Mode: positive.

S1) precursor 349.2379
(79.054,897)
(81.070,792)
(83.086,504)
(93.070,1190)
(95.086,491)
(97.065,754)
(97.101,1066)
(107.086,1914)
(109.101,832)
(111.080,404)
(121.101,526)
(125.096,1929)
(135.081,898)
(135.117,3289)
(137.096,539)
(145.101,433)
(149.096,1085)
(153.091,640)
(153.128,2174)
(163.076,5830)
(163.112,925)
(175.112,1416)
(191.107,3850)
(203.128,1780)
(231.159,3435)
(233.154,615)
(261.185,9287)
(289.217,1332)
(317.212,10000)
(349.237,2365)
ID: C21H33O4+; most likely C21H32O4 as [M+H]+. No structure assigned. (p = 0.90). It comes off at 670 s.
Assigned peaks: 79.054 C6H7+ | 81.070 C6H9+ | 83.086 C6H11+ | 93.070 C7H9+ | 95.086 C7H11+ | 97.065 C6H9O+ | 97.101 C7H13+ | 107.086 C8H11+ | 109.101 C8H13+ | 111.080 C7H11O+ | 121.101 C9H13+ | 125.096 C8H13O+ | 135.081 C9H11O+ | 135.117 C10H15+ | 137.096 C9H13O+ | 145.101 C11H13+ | 149.096 C10H13O+ | 153.091 C9H13O2+ loss of C12H20O2 | 153.128 C10H17O+ loss of C11H16O3 | 163.076 C10H11O2+ loss of C11H22O2 | 163.112 C11H15O+ loss of C10H18O3 | 175.112 C12H15O+ loss of C9H18O3 | 191.107 C12H15O2+ loss of C9H18O2 | 203.128 C10H19O4+ loss of C11H14 | 231.159 C12H23O4+ loss of C9H10 | 233.154 C15H21O2+ loss of C6H12O2 | 261.185 C17H25O2+ loss of C4H8O2 | 289.217 C19H29O2+ loss of C2H4O2 | 317.212 C20H29O3+ loss of CH4O | 349.237 precursor

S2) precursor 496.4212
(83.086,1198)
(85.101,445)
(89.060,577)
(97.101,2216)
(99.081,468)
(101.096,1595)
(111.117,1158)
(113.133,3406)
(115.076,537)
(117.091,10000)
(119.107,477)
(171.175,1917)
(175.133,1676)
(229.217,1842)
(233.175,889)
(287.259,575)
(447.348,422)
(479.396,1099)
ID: C26H58NO7+; most likely C26H54O7 as [M+NH4]+. No structure assigned. (p = 0.97). It comes off at 672 s.
Assigned peaks: 83.086 C6H11+ | 85.101 C6H13+ | 97.101 C7H13+ | 99.081 C6H11O+ | 101.096 C6H13O+ | 111.117 C8H15+ | 113.133 C8H17+ | 115.076 C6H11O2+ | 117.091 C6H13O2+ | 119.107 C6H15O2+ | 171.175 C11H23O+ | 175.133 C9H19O3+ | 229.217 C14H29O2+ | 233.175 C12H25O4+ | 479.396 C26H55O7+ loss of NH3
Chance of each structure for C26H54O7 [M+NH4]+: CCCCCCCCOCC(C)OCC(C)OCC(C)OCC(C)OCC(C)OCC(C)O (in silico): 14% | CCCCCCCCOC(C)COC(C)COC(C)COC(C)COC(C)COC(C)CO: 7% | not listed: 79%

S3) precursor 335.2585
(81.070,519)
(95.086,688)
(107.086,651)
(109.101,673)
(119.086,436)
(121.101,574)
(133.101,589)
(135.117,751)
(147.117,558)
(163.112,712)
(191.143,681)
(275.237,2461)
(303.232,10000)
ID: C21H35O3+; most likely C21H34O3 as [M+H]+. No structure assigned. (p = 0.90). It comes off at 663 s.
Assigned peaks: 81.070 C6H9+ | 95.086 C7H11+ | 107.086 C8H11+ | 109.101 C8H13+ | 119.086 C9H11+ | 121.101 C9H13+ | 133.101 C10H13+ | 135.117 C10H15+ | 147.117 C11H15+ loss of C10H20O3 | 163.112 C11H15O+ loss of C10H20O2 | 191.143 C13H19O+ loss of C8H16O2 | 275.237 C19H31O+ loss of C2H4O2 | 303.232 C20H31O2+ loss of CH4O

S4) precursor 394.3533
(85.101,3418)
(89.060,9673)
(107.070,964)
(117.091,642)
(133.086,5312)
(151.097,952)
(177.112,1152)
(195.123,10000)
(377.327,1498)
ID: C21H48NO5+; most likely C21H44O5 as [M+NH4]+. No structure assigned. Class: Organooxygen compounds. (p = 0.95). It comes off at 666 s.
Assigned peaks: 85.101 C6H13+ | 107.070 C4H11O3+ | 117.091 C6H13O2+ | 151.097 C6H15O4+ | 195.123 C8H19O5+ loss of C13H29N | 377.327 C21H45O5+ loss of NH3
Chance of each structure for C21H44O5 [M+NH4]+: 2-[2-[2-(2-tridecoxyethoxy)ethoxy]ethoxy]ethanol, CCCCCCCCCCCCCOCCOCCOCCOCCO: 13% | 2-[2-[2-(2-tridecan-7-yloxyethoxy)ethoxy]ethoxy]ethanol, CCCCCCC(CCCCCC)OCCOCCOCCOCCO: 6% | CCCCCCCCCCCC(C)OCCOCCOCCOCCO (in silico): 4% | not listed: 77%

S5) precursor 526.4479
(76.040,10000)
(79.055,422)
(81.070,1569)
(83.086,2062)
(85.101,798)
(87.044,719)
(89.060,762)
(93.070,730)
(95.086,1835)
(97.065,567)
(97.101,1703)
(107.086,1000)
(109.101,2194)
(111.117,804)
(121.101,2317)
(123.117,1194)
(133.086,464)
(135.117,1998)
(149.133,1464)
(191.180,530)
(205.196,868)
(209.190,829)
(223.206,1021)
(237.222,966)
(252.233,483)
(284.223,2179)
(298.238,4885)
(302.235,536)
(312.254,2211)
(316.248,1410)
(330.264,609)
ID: C31H60NO5+; most likely C31H59NO5 as [M+H]+. No structure assigned. (p = 1.00). It comes off at 677 s.
Assigned peaks: 76.040 C2H6NO2+ | 79.055 C6H7+ | 81.070 C6H9+ | 83.086 C6H11+ | 85.101 C6H13+ | 87.044 C4H7O2+ | 93.070 C7H9+ | 95.086 C7H11+ | 97.065 C6H9O+ | 97.101 C7H13+ | 107.086 C8H11+ | 109.101 C8H13+ | 111.117 C8H15+ | 121.101 C9H13+ | 123.117 C9H15+ | 135.117 C10H15+ | 149.133 C11H17+ | 191.180 C14H23+ | 205.196 C15H25+ | 209.190 C14H25O+ | 223.206 C15H27O+ | 237.222 C16H29O+ | 252.233 C16H30NO+ | 284.223 C16H30NO3+ | 298.238 C17H32NO3+ | 312.254 C18H34NO3+ | 316.248 C17H34NO4+ | 330.264 C18H36NO4+ loss of C13H24O

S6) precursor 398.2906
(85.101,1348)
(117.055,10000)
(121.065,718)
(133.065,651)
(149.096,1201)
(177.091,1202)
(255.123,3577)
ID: The ion is C22H40NO5+. Class: Phenol ethers. (p = 1.00). It comes off at 662 s.
Assigned peaks: 85.101 C6H13+ | 117.055 C5H9O3+ | 121.065 C8H9O+ | 133.065 C9H9O+ | 149.096 C10H13O+ | 177.091 C11H13O2+ | 255.123 C13H19O5+ loss of C9H21N

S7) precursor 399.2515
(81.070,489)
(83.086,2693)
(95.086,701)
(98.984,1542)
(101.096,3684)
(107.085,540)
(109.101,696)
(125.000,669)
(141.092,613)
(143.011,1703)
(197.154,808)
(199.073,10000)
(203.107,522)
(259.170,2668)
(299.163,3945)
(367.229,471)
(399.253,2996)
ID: [M+H]+ of C18H39O7P. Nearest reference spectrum Tri(butoxyethyl)phosphate, CCCCOCCOP(=O)(OCCOCCCC)OCCOCCCC; the fit is partial, so an isomer is as likely. It comes off at 670 s.
Assigned peaks: 83.086 C6H11+ | 98.984 H4O4P+ | 101.096 C6H13O+ | 125.000 C2H6O4P+ | 143.011 C2H8O5P+ | 199.073 C6H16O5P+ | 299.163 C12H28O6P+ loss of C6H12O | 399.253 precursor

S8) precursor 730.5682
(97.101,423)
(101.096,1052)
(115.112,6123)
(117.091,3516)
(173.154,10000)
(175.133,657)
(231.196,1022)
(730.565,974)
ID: C37H80NO12+; most likely C37H76O12 as [M+NH4]+. No structure assigned. Class: Organooxygen compounds. (p = 0.91). It comes off at 665 s.
Assigned peaks: 97.101 C7H13+ | 101.096 C6H13O+ | 115.112 C7H15O+ | 117.091 C6H13O2+ | 173.154 C10H21O2+ | 175.133 C9H19O3+ | 231.196 C13H27O3+ | 730.565 precursor
Chance of each structure for C37H76O12 [M+NH4]+: CCCCOCC(C)OCC(C)OCC(C)OCC(C)OCC(C)OCC(C)OCC(C)OCC(C)OCC(C)OCC(C)OCC(C)O: 38% | CCCCOC(C)COC(C)COC(C)COC(C)COC(C)COC(C)COC(C)COC(C)COC(C)COC(C)COC(C)CO: 13% | CCCCOCCCOCCCOCCCOCCCOCCCOCCCOCCCOCCCOCCCOCCCOCCCO: 3% | not listed: 46%

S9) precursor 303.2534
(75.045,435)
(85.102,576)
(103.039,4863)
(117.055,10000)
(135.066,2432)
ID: C17H35O4+; most likely C17H34O4 as [M+H]+. No structure assigned. (p = 0.98). It comes off at 675 s.
Assigned peaks: 75.045 C3H7O2+ | 85.102 C6H13+ | 103.039 C4H7O3+ | 117.055 C5H9O3+ loss of C12H26O | 135.066 C5H11O4+ loss of C12H24

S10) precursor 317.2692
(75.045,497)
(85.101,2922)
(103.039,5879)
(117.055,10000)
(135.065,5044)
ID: C18H37O4+; most likely C18H36O4 as [M+H]+. No structure assigned. (p = 0.98). It comes off at 675 s.
Assigned peaks: 75.045 C3H7O2+ | 85.101 C6H13+ | 103.039 C4H7O3+ | 117.055 C5H9O3+ | 135.065 C5H11O4+ loss of C13H26

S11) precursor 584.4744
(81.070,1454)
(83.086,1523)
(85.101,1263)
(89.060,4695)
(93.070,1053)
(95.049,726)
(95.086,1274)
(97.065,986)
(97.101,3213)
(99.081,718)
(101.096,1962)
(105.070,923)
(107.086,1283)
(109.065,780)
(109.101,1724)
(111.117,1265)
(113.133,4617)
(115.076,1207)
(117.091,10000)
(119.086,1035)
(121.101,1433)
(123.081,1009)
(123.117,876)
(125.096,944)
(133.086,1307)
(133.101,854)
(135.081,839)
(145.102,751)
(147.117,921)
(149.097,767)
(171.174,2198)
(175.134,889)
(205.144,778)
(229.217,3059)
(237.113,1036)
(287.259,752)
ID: C30H66NO9+; most likely C30H62O9 as [M+NH4]+. No structure assigned. (p = 0.92). It comes off at 668 s.
Assigned peaks: 81.070 C6H9+ | 83.086 C6H11+ | 85.101 C6H13+ | 89.060 C4H9O2+ | 93.070 C7H9+ | 95.049 C6H7O+ | 95.086 C7H11+ | 97.065 C6H9O+ | 97.101 C7H13+ | 99.081 C6H11O+ | 101.096 C6H13O+ | 105.070 C8H9+ | 107.086 C8H11+ | 109.065 C7H9O+ | 109.101 C8H13+ | 111.117 C8H15+ | 113.133 C8H17+ | 115.076 C6H11O2+ | 117.091 C6H13O2+ | 119.086 C9H11+ | 121.101 C9H13+ | 123.081 C8H11O+ | 123.117 C9H15+ | 125.096 C8H13O+ | 133.086 C6H13O3+ | 133.101 C10H13+ | 135.081 C9H11O+ | 145.102 C11H13+ | 147.117 C11H15+ | 149.097 C10H13O+ | 171.174 C11H23O+ | 175.134 C9H19O3+ | 205.144 C10H21O4+ | 229.217 C14H29O2+ | 237.113 C13H17O4+ | 287.259 C17H35O3+
Chance of each structure for C30H62O9 [M+NH4]+: CCCCCCCCOCC(C)OCC(C)OCC(C)OCC(C)OCC(C)OCC(C)OCCOCCO (in silico): 14% | not listed: 86%

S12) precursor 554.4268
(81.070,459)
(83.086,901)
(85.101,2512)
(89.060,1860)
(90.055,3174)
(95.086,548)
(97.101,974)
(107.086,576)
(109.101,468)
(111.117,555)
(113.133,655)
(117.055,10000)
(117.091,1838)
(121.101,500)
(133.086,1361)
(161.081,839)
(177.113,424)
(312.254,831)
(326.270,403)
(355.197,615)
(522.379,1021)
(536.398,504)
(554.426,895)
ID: The ion is C28H60NO9+. Class: Carboxylic acids and derivatives. (p = 1.00). It comes off at 666 s.
Assigned peaks: 81.070 C6H9+ | 83.086 C6H11+ | 85.101 C6H13+ | 89.060 C4H9O2+ | 95.086 C7H11+ | 97.101 C7H13+ | 107.086 C8H11+ | 109.101 C8H13+ | 111.117 C8H15+ | 113.133 C8H17+ | 117.055 C5H9O3+ | 117.091 C6H13O2+ | 121.101 C9H13+ | 133.086 C6H13O3+ | 161.081 C7H13O4+ | 177.113 C8H17O4+ | 355.197 C15H31O9+ loss of C13H29N | 554.426 precursor

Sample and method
Source given for the study: environmental samples
MS platform: Q Exactive
Study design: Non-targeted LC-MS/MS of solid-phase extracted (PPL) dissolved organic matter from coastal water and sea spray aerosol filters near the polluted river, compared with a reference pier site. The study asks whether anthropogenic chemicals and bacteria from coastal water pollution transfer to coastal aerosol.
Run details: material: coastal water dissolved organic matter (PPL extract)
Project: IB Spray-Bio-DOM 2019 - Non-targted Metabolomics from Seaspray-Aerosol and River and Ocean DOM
